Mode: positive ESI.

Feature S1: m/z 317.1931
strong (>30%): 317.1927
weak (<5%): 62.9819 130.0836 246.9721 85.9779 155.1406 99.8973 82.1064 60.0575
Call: No annotation. Retention time: 1392 s.

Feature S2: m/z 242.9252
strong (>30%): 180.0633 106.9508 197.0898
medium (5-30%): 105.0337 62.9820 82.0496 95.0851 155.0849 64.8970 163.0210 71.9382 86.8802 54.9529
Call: Not annotated. Retention time: 1372 s.

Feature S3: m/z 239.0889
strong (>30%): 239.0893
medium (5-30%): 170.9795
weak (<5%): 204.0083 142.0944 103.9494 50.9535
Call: Not annotated. Retention time: 1394 s.

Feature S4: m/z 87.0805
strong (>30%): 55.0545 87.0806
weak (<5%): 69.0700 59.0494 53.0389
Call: C5H11O+; most likely C5H10O as [M+H]+. No structure assigned. Class: Organooxygen compounds. Confidence 1.00. Retention time: 1387 s.
Annotated peaks: 55.0545: C4H7+ loss of CH4O; 69.0700: C5H9+ loss of H2O; 87.0806: precursor
Ranked candidates for C5H10O [M+H]+: Pentanal, CCCCC=O (0.06); 2-Pentanone, CCCC(C)=O (0.05); Isovaleraldehyde, CC(C)CC=O (0.05); something else (0.84)

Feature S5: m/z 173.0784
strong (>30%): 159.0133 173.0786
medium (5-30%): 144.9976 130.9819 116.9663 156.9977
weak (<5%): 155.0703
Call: Not annotated. Retention time: 1393 s.

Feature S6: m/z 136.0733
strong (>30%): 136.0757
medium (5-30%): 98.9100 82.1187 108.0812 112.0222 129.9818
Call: No confident match or formula. Retention time: 1402 s.

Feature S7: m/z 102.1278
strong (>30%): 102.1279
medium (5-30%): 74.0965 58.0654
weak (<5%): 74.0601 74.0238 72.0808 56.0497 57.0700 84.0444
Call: C6H16N+; most likely C6H15N as [M+H]+. No structure assigned. Class: Organonitrogen compounds. Confidence 0.96. Retention time: 1374 s.
Annotated peaks: 57.0700: C4H9+ loss of C2H7N; 58.0654: C3H8N+ loss of C3H8; 72.0808: C4H10N+ loss of C2H6; 74.0965: C4H12N+ loss of C2H4; 102.1279: precursor
Ranked candidates for C6H15N [M+H]+: Triethylamine, CCN(CC)CC (0.56); hexylamine, CCCCCCN (0.04); something else (0.40)

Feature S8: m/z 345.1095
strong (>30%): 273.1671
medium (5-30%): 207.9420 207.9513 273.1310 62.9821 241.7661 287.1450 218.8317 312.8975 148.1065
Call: No confident match or formula. Retention time: 1384 s.

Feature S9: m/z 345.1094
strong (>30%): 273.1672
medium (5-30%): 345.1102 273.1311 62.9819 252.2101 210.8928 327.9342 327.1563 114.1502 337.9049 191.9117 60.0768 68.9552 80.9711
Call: Unassigned. Retention time: 1373 s.

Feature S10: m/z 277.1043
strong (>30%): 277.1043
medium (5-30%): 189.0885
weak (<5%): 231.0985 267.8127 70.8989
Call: The ion is C13H18NaO5+. Confidence 0.91. Retention time: 1387 s.
Annotated peaks: 189.0885: C10H14NaO2+ loss of C3H4O3; 231.0985: C12H16NaO3+ loss of CH2O2; 277.1043: precursor
Ranked candidates for C13H18O5 [M+Na]+: CC(=O)C(CC(=O)O)C1=C(O)CC(C)(C)CC1=O (0.13); something else (0.87)

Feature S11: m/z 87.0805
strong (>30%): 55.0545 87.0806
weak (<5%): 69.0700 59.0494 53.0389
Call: C5H11O+; most likely C5H10O as [M+H]+. No structure assigned. Class: Organooxygen compounds. Confidence 1.00. Retention time: 1400 s.
Annotated peaks: 55.0545: C4H7+ loss of CH4O; 69.0700: C5H9+ loss of H2O; 87.0806: precursor
Ranked candidates for C5H10O [M+H]+: Pentanal, CCCCC=O (0.06); 2-Pentanone, CCCC(C)=O (0.05); Isovaleraldehyde, CC(C)CC=O (0.05); something else (0.84)

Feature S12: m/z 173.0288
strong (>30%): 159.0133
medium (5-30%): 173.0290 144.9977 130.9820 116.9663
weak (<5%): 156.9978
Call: Unassigned. Retention time: 1392 s.

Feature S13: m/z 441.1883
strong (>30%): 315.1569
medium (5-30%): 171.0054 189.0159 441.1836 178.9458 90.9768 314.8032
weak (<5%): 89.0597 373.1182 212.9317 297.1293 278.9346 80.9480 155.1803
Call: No annotation. Retention time: 1384 s.

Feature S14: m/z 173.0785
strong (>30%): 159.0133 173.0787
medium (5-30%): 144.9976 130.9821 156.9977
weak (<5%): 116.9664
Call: Not annotated. Retention time: 1379 s.

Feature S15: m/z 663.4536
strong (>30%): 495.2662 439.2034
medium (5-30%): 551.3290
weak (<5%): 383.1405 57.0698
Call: Neutral formula C42H63O4P ([M+H]+); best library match Tris(2,4-di-tert-butylphenyl)phosphate, SMILES CC(C)(C)c1ccc(OP(=O)(Oc2ccc(C(C)(C)C)cc2C(C)(C)C)Oc2ccc(C(C)(C)C)cc2C(C)(C)C)c(C(C)(C)C)c1. No standard was run, so an isomer is possible. Retention time: 1388 s.
Annotated peaks: 383.1405: C22H24O4P+; 439.2034: C26H32O4P+; 495.2662: C30H40O4P+; 551.3290: C34H48O4P+

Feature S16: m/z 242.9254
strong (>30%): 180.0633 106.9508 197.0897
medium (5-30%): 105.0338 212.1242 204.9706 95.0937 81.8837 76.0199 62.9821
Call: Unassigned. Retention time: 1404 s.

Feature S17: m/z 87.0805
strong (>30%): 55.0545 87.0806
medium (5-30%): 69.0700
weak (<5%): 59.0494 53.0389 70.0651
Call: C5H11O+; most likely C5H10O as [M+H]+. No structure assigned. Class: Organooxygen compounds. Confidence 1.00. Retention time: 1375 s.
Annotated peaks: 55.0545: C4H7+ loss of CH4O; 69.0700: C5H9+ loss of H2O; 87.0806: precursor
Ranked candidates for C5H10O [M+H]+: Pentanal, CCCCC=O (0.06); 2-Pentanone, CCCC(C)=O (0.05); Isovaleraldehyde, CC(C)CC=O (0.05); something else (0.84)

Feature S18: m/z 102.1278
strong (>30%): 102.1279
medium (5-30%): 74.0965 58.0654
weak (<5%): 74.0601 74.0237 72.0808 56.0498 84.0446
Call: C6H16N+; most likely C6H15N as [M+H]+. No structure assigned. Confidence 0.96. Retention time: 1396 s.
Annotated peaks: 58.0654: C3H8N+ loss of C3H8; 72.0808: C4H10N+ loss of C2H6; 74.0965: C4H12N+ loss of C2H4; 102.1279: precursor
Ranked candidates for C6H15N [M+H]+: Triethylamine, CCN(CC)CC (0.55); hexylamine, CCCCCCN (0.04); something else (0.41)

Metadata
Acquired on: Q Exactive HF
Preparation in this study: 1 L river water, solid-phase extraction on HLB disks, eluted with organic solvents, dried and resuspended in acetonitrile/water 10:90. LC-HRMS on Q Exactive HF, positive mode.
Method: LC-HRMS Q Exactive HF, positive mode
Setting: river, Luxembourg monitoring
Extract: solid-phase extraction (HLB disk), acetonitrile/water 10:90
Material: river surface water
Project: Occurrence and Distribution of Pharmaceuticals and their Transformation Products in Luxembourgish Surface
